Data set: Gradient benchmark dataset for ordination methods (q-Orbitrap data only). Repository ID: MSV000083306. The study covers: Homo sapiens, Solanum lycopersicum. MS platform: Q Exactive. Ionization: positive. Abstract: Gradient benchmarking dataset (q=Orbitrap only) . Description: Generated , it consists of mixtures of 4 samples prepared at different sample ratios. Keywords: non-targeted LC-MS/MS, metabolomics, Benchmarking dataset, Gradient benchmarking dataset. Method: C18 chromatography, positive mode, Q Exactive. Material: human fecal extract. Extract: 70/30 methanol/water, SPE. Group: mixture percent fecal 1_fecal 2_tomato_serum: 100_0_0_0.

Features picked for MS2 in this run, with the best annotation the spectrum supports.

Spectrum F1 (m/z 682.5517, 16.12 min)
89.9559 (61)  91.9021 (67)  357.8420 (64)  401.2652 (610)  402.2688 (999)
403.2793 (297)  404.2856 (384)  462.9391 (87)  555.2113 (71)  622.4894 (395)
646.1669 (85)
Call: Not annotated.

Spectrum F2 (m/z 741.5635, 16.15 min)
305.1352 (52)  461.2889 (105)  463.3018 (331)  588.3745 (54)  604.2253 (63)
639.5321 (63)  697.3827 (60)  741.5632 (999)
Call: No confident match or formula.

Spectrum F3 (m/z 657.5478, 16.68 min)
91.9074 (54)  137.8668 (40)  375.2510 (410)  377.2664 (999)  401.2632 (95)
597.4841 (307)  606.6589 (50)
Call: Unassigned.

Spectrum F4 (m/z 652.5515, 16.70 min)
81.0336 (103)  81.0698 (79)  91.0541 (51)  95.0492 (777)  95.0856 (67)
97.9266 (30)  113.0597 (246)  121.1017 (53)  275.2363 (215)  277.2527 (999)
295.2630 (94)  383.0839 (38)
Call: Likely formula C39H70O6 ([M+NH4]+, ion C39H74NO6+). Estimated probability 0.79.
Ranked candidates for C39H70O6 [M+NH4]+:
16% CCCCCCCCCCCCC(O)C1CCC(C2CCC(C(O)CCCCCCCCCCCCC3=CC(C)OC3=O)O2)O1 (in silico)
84% none of these
Peak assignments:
m/z 81.0336 C5H5O+
m/z 81.0698 C6H9+
m/z 91.0541 C7H7+
m/z 95.0492 C6H7O+
m/z 95.0856 C7H11+
m/z 113.0597 C6H9O2+
m/z 275.2363 C19H31O+
m/z 277.2527 C19H33O+
m/z 295.2630 C19H35O2+

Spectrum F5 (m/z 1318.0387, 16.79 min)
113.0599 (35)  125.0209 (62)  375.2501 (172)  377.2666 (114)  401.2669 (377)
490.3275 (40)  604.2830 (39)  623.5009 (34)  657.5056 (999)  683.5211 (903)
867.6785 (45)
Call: No confident match or formula.

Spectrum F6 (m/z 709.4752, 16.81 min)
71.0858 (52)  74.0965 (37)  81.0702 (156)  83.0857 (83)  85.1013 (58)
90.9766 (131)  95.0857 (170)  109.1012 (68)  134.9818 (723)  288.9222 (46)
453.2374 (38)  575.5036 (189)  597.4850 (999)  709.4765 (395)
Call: Likely formula C38H71O8P ([M+Na]+, ion C38H71NaO8P+). Class: Glycerophospholipids. Estimated probability 0.97.
Ranked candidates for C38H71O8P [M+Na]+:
30% CCCCCC=CCC=CCCCCCCCC(=O)OC(COC(=O)CCCCCCCCCCCCCCC)COP(=O)(O)OC
5% CCCCCC=CCC=CCCCCCCCC(=O)OCC(COP(=O)(O)OC)OC(=O)CCCCCCCCCCCCCCC (in silico)
4% CCCCCCC=CCC=CCCCCCCCC(=O)OC(COC(=O)CCCCCCCCCCCCCC)COP(=O)(O)OC
3% CCCCCC=CCC=CCCCCCCCCCC(=O)OC(COC(=O)CCCCCCCCCCCCC)COP(=O)(O)OC
58% none of these
Peak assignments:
m/z 71.0858 C5H11+
m/z 81.0702 C6H9+
m/z 83.0857 C6H11+
m/z 85.1013 C6H13+
m/z 95.0857 C7H11+
m/z 109.1012 C8H13+
m/z 134.9818 CH5NaO4P+
m/z 575.5036 C37H67O4+
m/z 709.4765 precursor
